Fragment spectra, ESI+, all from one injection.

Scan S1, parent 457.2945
# ABUNDANT (over 50%)
197.080 [C10H13O4+]
# LESS ABUNDANT (10 to 50%)
121.101 [C9H13+], 457.293 [C28H41O5+ precursor]
# LOW ABUNDANCE (up to 10%)
237.112 [C13H17O4+], 95.086 [C7H11+], 263.128 [C15H19O4+], 231.101 [C14H15O3+], 133.101 [C10H13+], 439.284 [C28H39O4+ loss of H2O], 107.085 [C8H11+], 189.163 [C14H21+], 81.070 [C6H9+], 181.086 [C10H13O3+], 147.117 [C11H15+], 169.085 [C9H13O3+]
Which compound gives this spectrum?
Best ion formula, uncertain: C28H41O5+. This ion alone may not settle the call. Estimated probability 0.76. Elutes at 16.1 min.

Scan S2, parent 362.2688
# ABUNDANT (over 50%)
362.269 [C22H36NO3+ precursor], 344.258 [C22H34NO2+ loss of H2O]
# LESS ABUNDANT (10 to 50%)
136.040 [C7H6NO2+], 360.290, 164.070 [C9H10NO2+], 152.070 [C8H10NO2+]
# LOW ABUNDANCE (up to 10%)
246.148 [C15H20NO2+], 125.071, 148.076 [C9H10NO+], 146.060 [C9H8NO+], 326.246 [C22H32NO+ loss of 2 H2O], 81.070 [C6H9+], 95.086 [C7H11+], 176.071 [C10H10NO2+], 110.060 [C6H8NO+]
What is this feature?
Ion formula C22H36NO3+; adduct and structure open. Estimated probability 0.99. Elutes at 16.3 min.

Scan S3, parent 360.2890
# ABUNDANT (over 50%)
360.289 [C23H38NO2+ precursor]
# LESS ABUNDANT (10 to 50%)
136.039 [C7H6NO2+], 342.279 [C23H36NO+ loss of H2O]
# LOW ABUNDANCE (up to 10%)
164.071 [C9H10NO2+], 152.070 [C8H10NO2+], 110.060 [C6H8NO+]
What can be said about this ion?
Ion formula C23H38NO2+; adduct and structure open. Estimated probability 0.99. Elutes at 16.4 min.

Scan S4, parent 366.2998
# ABUNDANT (over 50%)
334.274 [C21H36NO2+ loss of CH4O]
# LESS ABUNDANT (10 to 50%)
126.055 [C6H8NO2+], 112.039 [C5H6NO2+], 302.246 [C20H32NO+ loss of C2H8O2]
# LOW ABUNDANCE (up to 10%)
192.137 [C12H18NO+], 105.069 [C8H9+], 69.070 [C5H9+], 109.102 [C8H13+]
Identity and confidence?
Likely formula C22H39NO3 ([M+H]+, ion C22H40NO3+). Estimated probability 0.91. Elutes at 16.4 min.

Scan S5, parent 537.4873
# ABUNDANT (over 50%)
251.236 [C17H31O+], 269.247 [C17H33O2+], 197.080
# LESS ABUNDANT (10 to 50%)
233.226 [C17H29+], 121.101 [C9H13+], 95.085 [C7H11+], 135.117 [C10H15+], 83.085 [C6H11+], 97.101 [C7H13+]
# LOW ABUNDANCE (up to 10%)
109.101 [C8H13+], 149.132 [C11H17+], 153.127 [C10H17O+], 139.111 [C9H15O+], 85.101 [C6H13+], 125.096 [C8H13O+], 111.117 [C8H15+], 519.476 [C34H63O3+ loss of H2O], 163.148 [C12H19+], 177.164 [C13H21+], 67.053
Which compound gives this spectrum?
Ion formula C34H65O4+; adduct and structure open. Class: Fatty Acyls. Estimated probability 1.00. Elutes at 16.4 min.

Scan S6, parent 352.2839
# ABUNDANT (over 50%)
292.263 [C19H34NO+ loss of C2H4O2]
# LESS ABUNDANT (10 to 50%)
152.143 [C10H18N+], 352.284 [C21H38NO3+ precursor], 264.268 [C18H34N+ loss of C3H4O3]
# LOW ABUNDANCE (up to 10%)
95.085 [C7H11+], 81.070 [C6H9+], 98.060 [C5H8NO+], 93.070 [C7H9+], 107.085, 109.101, 138.127
What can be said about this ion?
Ion formula C21H38NO3+; adduct and structure open. Estimated probability 1.00. Elutes at 16.8 min.

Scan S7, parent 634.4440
# ABUNDANT (over 50%)
280.263 [C18H34NO+]
# LESS ABUNDANT (10 to 50%)
266.248 [C17H32NO+], 240.232 [C15H30NO+], 254.248 [C16H32NO+], 226.216 [C14H28NO+]
# LOW ABUNDANCE (up to 10%)
252.232 [C16H30NO+]
Annotation?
Ion formula C33H65NO8P+; adduct and structure open. Class: Glycerophospholipids. Estimated probability 0.96. Elutes at 17.3 min.

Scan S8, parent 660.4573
# ABUNDANT (over 50%)
280.263 [C18H34NO+]
# LESS ABUNDANT (10 to 50%)
266.247 [C17H32NO+], 252.231 [C16H30NO+], 283.226 [C17H31O3+], 297.241 [C18H33O3+]
Best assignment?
Ion formula C35H67NO8P+; adduct and structure open. Class: Glycerophospholipids. Estimated probability 0.99. Elutes at 17.5 min.

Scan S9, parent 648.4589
# ABUNDANT (over 50%)
280.264 [C18H34NO+], 240.233 [C15H30NO+]
# LESS ABUNDANT (10 to 50%)
271.227 [C16H31O3+], 254.248 [C16H32NO+], 266.248 [C17H32NO+], 268.264 [C17H34NO+], 311.258 [C19H35O3+]
# LOW ABUNDANCE (up to 10%)
294.279 [C19H36NO+]
What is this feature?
Likely formula C34H66NO8P ([M+H]+, ion C34H67NO8P+). Class: Glycerophospholipids. Estimated probability 0.94. Elutes at 17.8 min.
Chance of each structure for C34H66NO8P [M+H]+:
CCCCCCC=CCCCCCCCC(=O)NCCOP(=O)(O)OCC(O)COC(=O)CCCCCCCCCCCC, p=18%
CCCCCCC=CCCCCCCCC(=O)OCC(O)COP(=O)(O)OCCNC(=O)CCCCCCCCCCCC, p=9%
CCCCCC=CCCCCCCCC(=O)OCC(O)COP(=O)(O)OCCNC(=O)CCCCCCCCCCCCC, p=4%
not listed, p=69%

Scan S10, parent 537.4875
# ABUNDANT (over 50%)
269.248 [C17H33O2+], 237.221 [C16H29O+]
# LESS ABUNDANT (10 to 50%)
219.211 [C16H27+], 135.117 [C10H15+], 121.102 [C9H13+], 83.086 [C6H11+], 97.101 [C7H13+], 149.133 [C11H17+]
# LOW ABUNDANCE (up to 10%)
95.085 [C7H11+], 163.148 [C12H19+], 109.102 [C8H13+], 137.133 [C10H17+], 69.070 [C5H9+]
Annotation?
Ion formula C34H65O4+; adduct and structure open. Class: Fatty Acyls. Estimated probability 0.99. Elutes at 18.0 min.

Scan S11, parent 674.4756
# ABUNDANT (over 50%)
280.263 [C18H34NO+], 266.248 [C17H32NO+]
# LESS ABUNDANT (10 to 50%)
297.242 [C18H33O3+], 311.258 [C19H35O3+]
# LOW ABUNDANCE (up to 10%)
294.279 [C19H36NO+]
Annotation?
Ion formula C36H69NO8P+; adduct and structure open. Class: Glycerophospholipids. Estimated probability 0.97. Elutes at 18.0 min.

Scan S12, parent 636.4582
# ABUNDANT (over 50%)
254.248 [C16H32NO+], 268.263 [C17H34NO+], 282.279 [C18H36NO+]
# LESS ABUNDANT (10 to 50%)
271.226 [C16H31O3+], 285.242 [C17H33O3+], 257.212 [C15H29O3+]
# LOW ABUNDANCE (up to 10%)
95.086
Best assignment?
Ion formula C33H67NO8P+; adduct and structure open. Class: Glycerophospholipids. Estimated probability 0.98. Elutes at 18.1 min.

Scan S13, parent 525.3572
# ABUNDANT (over 50%)
197.080 [C10H13O4+]
# LESS ABUNDANT (10 to 50%)
525.356 [C33H49O5+ precursor], 121.101 [C9H13+]
# LOW ABUNDANCE (up to 10%)
198.084, 95.085 [C7H11+], 107.085 [C8H11+], 507.346 [C33H47O4+ loss of H2O], 237.112 [C13H17O4+], 93.070 [C7H9+], 109.101 [C8H13+], 81.070 [C6H9+], 149.132 [C11H17+], 147.117 [C11H15+], 135.117 [C10H15+], 133.101 [C10H13+], 231.101 [C14H15O3+], 181.086 [C10H13O3+], 119.085 [C9H11+], 161.132 [C12H17+], 263.127 [C15H19O4+], 169.086, 105.070
What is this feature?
Level 4: C33H49O5+. Elutes at 18.3 min.

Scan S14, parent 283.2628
# ABUNDANT (over 50%)
233.226 [C17H29+ loss of CH6O2], 251.237 [C17H31O+ loss of CH4O]
# LESS ABUNDANT (10 to 50%)
83.085 [C6H11+], 121.101 [C9H13+], 95.085 [C7H11+], 135.117 [C10H15+], 97.101 [C7H13+], 93.070 [C7H9+], 81.070 [C6H9+], 107.085 [C8H11+], 283.263 [C18H35O2+ precursor], 149.132 [C11H17+], 69.070 [C5H9+], 163.148, 123.117 [C9H15+], 139.111 [C9H15O+], 177.163, 153.128 [C10H17O+]
# LOW ABUNDANCE (up to 10%)
85.101 [C6H13+], 191.179, 209.226
Which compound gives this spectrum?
Ion formula C18H35O2+; adduct and structure open. Class: Fatty Acyls. Estimated probability 1.00. Elutes at 18.6 min.

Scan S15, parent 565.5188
# ABUNDANT (over 50%)
283.263 [C18H35O2+], 251.237 [C17H31O+]
# LESS ABUNDANT (10 to 50%)
233.226 [C17H29+], 135.117 [C10H15+], 83.086 [C6H11+], 97.101 [C7H13+], 121.101 [C9H13+], 149.132 [C11H17+]
# LOW ABUNDANCE (up to 10%)
95.085 [C7H11+], 163.148 [C12H19+], 109.101 [C8H13+], 153.127 [C10H17O+], 69.071 [C5H9+], 177.163 [C13H21+], 139.112 [C9H15O+]
What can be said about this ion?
Ion formula C36H69O4+; adduct and structure open. Class: Fatty Acyls. Estimated probability 1.00. Elutes at 18.7 min.

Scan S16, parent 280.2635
# ABUNDANT (over 50%)
280.264 [C18H34NO+ precursor]
# LESS ABUNDANT (10 to 50%)
233.227 [C17H29+ loss of CH5NO], 95.086 [C7H11+], 98.060 [C5H8NO+], 81.070 [C6H9+], 121.101 [C9H13+], 135.117 [C10H15+]
# LOW ABUNDANCE (up to 10%)
149.132 [C11H17+], 153.127 [C10H17O+]
Annotation?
Ion formula C18H34NO+; adduct and structure open. Estimated probability 0.95. Elutes at 18.7 min.

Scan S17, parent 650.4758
# ABUNDANT (over 50%)
268.263 [C17H34NO+], 282.279 [C18H36NO+]
# LESS ABUNDANT (10 to 50%)
271.227 [C16H31O3+], 285.242 [C17H33O3+], 254.247 [C16H32NO+]
# LOW ABUNDANCE (up to 10%)
299.257 [C18H35O3+], 95.085 [C7H11+]
What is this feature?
Ion formula C34H69NO8P+; adduct and structure open. Estimated probability 0.99. Elutes at 18.8 min.

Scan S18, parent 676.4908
# ABUNDANT (over 50%)
268.263 [C17H34NO+], 338.341 [C22H44NO+]
# LESS ABUNDANT (10 to 50%)
311.258 [C19H35O3+], 280.263 [C18H34NO+], 282.279 [C18H36NO+]
# LOW ABUNDANCE (up to 10%)
294.279 [C19H36NO+], 254.247 [C16H32NO+], 299.258 [C18H35O3+], 97.101 [C7H13+], 83.085 [C6H11+], 297.243 [C18H33O3+], 95.085 [C7H11+], 321.315 [C22H41O+], 135.117 [C10H15+], 308.295 [C20H38NO+], 111.117 [C8H15+], 109.101 [C8H13+], 121.101 [C9H13+], 285.242 [C17H33O3+], 303.305, 149.132, 100.075
Best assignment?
Ion formula C36H71NO8P+; adduct and structure open. Class: Glycerophospholipids. Estimated probability 0.97. Elutes at 19.2 min.

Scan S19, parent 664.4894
# ABUNDANT (over 50%)
282.279 [C18H36NO+]
# LESS ABUNDANT (10 to 50%)
285.242 [C17H33O3+], 268.264 [C17H34NO+]
# LOW ABUNDANCE (up to 10%)
296.295 [C19H38NO+], 299.260 [C18H35O3+]
Identity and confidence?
Ion formula C35H71NO8P+; adduct and structure open. Class: Glycerophospholipids. Estimated probability 0.96. Elutes at 20.1 min.

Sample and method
Organism: Pseudoalteromonas
MS platform: impact II
Preparation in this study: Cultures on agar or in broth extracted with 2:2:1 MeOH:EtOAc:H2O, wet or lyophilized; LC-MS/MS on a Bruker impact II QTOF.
This injection: strain: Of7-H1; medium: agar; extract: Lyophilized
Project: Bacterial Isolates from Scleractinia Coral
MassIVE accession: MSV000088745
